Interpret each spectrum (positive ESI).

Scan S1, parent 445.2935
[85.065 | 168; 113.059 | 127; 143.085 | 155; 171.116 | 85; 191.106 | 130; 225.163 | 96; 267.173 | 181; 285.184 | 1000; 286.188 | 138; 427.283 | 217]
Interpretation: Ion formula C27H41O5+; adduct and structure open. Likely class: Steroids and steroid derivatives. Retention 5.4 min.
Assigned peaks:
- 427.283 C27H39O4+ (H2O lost)
- 285.184 C19H25O2+ (C8H16O3 lost)
- 267.173 C19H23O+ (C8H18O4 lost)
- 225.163 C17H21+
- 191.106 C12H15O2+
- 171.116 C13H15+
- 143.085 C11H11+
- 113.059 C6H9O2+
- 85.065 C5H9O+

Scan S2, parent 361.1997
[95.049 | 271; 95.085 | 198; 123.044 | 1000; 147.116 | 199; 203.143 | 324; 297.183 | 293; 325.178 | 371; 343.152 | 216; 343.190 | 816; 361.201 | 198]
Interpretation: Ion formula C21H29O5+; adduct and structure open. Likely class: Prenol lipids. Retention 5.3 min.
Assigned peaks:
- 361.201 C21H29O5+ (precursor)
- 343.190 C21H27O4+ (H2O lost)
- 325.178 C21H25O3+ (2 H2O lost)
- 297.183 C20H25O2+ (CH2O2 + H2O lost)
- 203.143 C14H19O+ (C7H10O4 lost)
- 147.116 C11H15+
- 123.044 C7H7O2+
- 95.085 C7H11+
- 95.049 C6H7O+

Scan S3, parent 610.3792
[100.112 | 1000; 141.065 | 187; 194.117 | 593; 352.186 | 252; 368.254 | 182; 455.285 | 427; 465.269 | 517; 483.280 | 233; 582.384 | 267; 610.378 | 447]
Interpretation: Likely formula C30H51N5O8 ([M+H]+, ion C30H52N5O8+). Likely class: Peptidomimetics. Retention 5.3 min.
Assigned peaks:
- 610.378 C30H52N5O8+ (precursor)
- 582.384 C29H52N5O7+ (CO lost)
- 483.280 C23H39N4O7+ (C7H13NO lost)
- 465.269 C23H37N4O6+ (C7H15NO2 lost)
- 455.285 C22H39N4O6+ (C8H13NO2 lost)
- 368.254 C19H34N3O4+
- 352.186 C17H26N3O5+
- 194.117 C11H16NO2+
- 141.065 C6H9N2O2+
- 100.112 C6H14N+

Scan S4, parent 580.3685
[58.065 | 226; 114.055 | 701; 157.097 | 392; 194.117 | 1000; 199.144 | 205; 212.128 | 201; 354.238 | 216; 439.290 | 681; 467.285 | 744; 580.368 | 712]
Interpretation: C29H49N5O7, seen as [M+H]+. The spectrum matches destruxin B2, C1CNC(=O)C(C)N(C)C(=O)C(C(C)C)N(C)C(=O)C(C(C)C)NC(=O)C2CCCN2C(=O)C(CC(C)C)OC1=O (MSI level 2). Regioisomers cannot be ruled out by MS2. Retention 5.3 min.
Assigned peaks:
- 580.368 C29H50N5O7+ (precursor)
- 467.285 C23H39N4O6+ (C6H11NO lost)
- 439.290 C22H39N4O5+ (C7H11NO2 lost)
- 354.238 C18H32N3O4+
- 212.128 C11H18NO3+
- 199.144 C10H19N2O2+
- 194.117 C11H16NO2+
- 157.097 C7H13N2O2+
- 114.055 C5H8NO2+
- 58.065 C3H8N+

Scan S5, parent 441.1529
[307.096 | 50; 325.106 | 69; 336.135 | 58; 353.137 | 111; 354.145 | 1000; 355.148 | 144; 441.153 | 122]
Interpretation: Unknown. Retention 5.3 min.

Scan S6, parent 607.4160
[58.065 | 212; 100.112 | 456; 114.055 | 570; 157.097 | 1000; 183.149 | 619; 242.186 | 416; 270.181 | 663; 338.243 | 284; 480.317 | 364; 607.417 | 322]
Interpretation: Likely formula C31H54N6O6 ([M+H]+, ion C31H55N6O6+). Retention 5.3 min.
Assigned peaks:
- 607.417 C31H55N6O6+ (precursor)
- 480.317 C24H42N5O5+ (C7H13NO lost)
- 338.243 C18H32N3O3+
- 270.181 C13H24N3O3+
- 242.186 C12H24N3O2+
- 183.149 C10H19N2O+
- 157.097 C7H13N2O2+
- 114.055 C5H8NO2+
- 100.112 C6H14N+
- 58.065 C3H8N+

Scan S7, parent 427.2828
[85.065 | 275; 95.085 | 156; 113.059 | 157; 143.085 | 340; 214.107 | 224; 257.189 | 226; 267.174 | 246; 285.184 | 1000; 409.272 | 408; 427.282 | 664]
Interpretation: Ion formula C27H39O4+; adduct and structure open. Retention 5.4 min.
Assigned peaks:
- 427.282 C27H39O4+ (precursor)
- 409.272 C27H37O3+ (H2O lost)
- 285.184 C19H25O2+ (C8H14O2 lost)
- 267.174 C19H23O+ (C8H16O3 lost)
- 257.189 C18H25O+ (C9H14O3 lost)
- 143.085 C11H11+
- 113.059 C6H9O2+
- 95.085 C7H11+
- 85.065 C5H9O+

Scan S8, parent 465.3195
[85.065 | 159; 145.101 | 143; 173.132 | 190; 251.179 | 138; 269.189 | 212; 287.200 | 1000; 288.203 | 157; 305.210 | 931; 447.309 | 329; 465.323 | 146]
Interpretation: Likely formula C27H44O6 ([M+H]+, ion C27H45O6+). Likely class: Steroids and steroid derivatives. Retention 5.4 min.
Assigned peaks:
- 465.323 C27H45O6+ (precursor)
- 447.309 C27H43O5+ (H2O lost)
- 305.210 C19H29O3+ (C8H16O3 lost)
- 287.200 C19H27O2+ (C8H18O4 lost)
- 251.179 C19H23+
- 173.132 C13H17+
- 145.101 C11H13+
- 85.065 C5H9O+

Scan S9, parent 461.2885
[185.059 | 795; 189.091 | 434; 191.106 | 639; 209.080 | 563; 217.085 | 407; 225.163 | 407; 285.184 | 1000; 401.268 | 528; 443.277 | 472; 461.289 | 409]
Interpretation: Ion formula C27H41O6+; adduct and structure open. Retention 5.2 min.
Assigned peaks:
- 461.289 C27H41O6+ (precursor)
- 443.277 C27H39O5+ (H2O lost)
- 401.268 C25H37O4+ (C2H4O2 lost)
- 285.184 C19H25O2+ (C8H16O4 lost)
- 225.163 C17H21+
- 217.085 C13H13O3+
- 209.080 C11H13O4+
- 191.106 C12H15O2+
- 189.091 C12H13O2+
- 185.059 C12H9O2+

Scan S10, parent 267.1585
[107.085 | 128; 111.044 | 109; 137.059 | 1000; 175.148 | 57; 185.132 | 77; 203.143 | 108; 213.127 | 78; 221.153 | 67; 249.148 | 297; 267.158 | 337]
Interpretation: Ion formula C15H23O4+; adduct and structure open. Retention 5.3 min.
Assigned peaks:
- 267.158 C15H23O4+ (precursor)
- 249.148 C15H21O3+ (H2O lost)
- 221.153 C14H21O2+ (CH2O2 lost)
- 213.127 C15H17O+ (3 H2O lost)
- 203.143 C14H19O+ (CH2O2 + H2O lost)
- 185.132 C14H17+ (CH6O4 lost)
- 175.148 C13H19+ (C2H4O4 lost)
- 137.059 C8H9O2+ (C7H14O2 lost)
- 111.044 C6H7O2+ (C9H16O2 lost)
- 107.085 C8H11+ (C7H12O4 lost)

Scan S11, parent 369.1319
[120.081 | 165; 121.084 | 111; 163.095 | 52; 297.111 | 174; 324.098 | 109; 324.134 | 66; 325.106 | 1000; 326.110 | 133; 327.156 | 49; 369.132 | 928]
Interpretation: Not annotated. Retention 5.3 min.

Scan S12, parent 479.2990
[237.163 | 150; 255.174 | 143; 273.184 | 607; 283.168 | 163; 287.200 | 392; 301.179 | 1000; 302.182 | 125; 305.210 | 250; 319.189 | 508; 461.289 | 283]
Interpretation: Best ion formula, uncertain: C27H43O7+. Retention 5.3 min.
Assigned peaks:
- 461.289 C27H41O6+ (H2O lost)
- 319.189 C19H27O4+ (C8H16O3 lost)
- 305.210 C19H29O3+ (C8H14O4 lost)
- 301.179 C19H25O3+ (C8H18O4 lost)
- 287.200 C19H27O2+ (C8H16O5 lost)
- 273.184 C18H25O2+
- 255.174 C18H23O+
- 237.163 C18H21+

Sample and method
Sample origin: Alternaria
Mass spectrometer: Q Exactive
This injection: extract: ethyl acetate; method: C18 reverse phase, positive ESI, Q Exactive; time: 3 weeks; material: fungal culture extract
Study: Chemical and Genetic Fungal Diversity
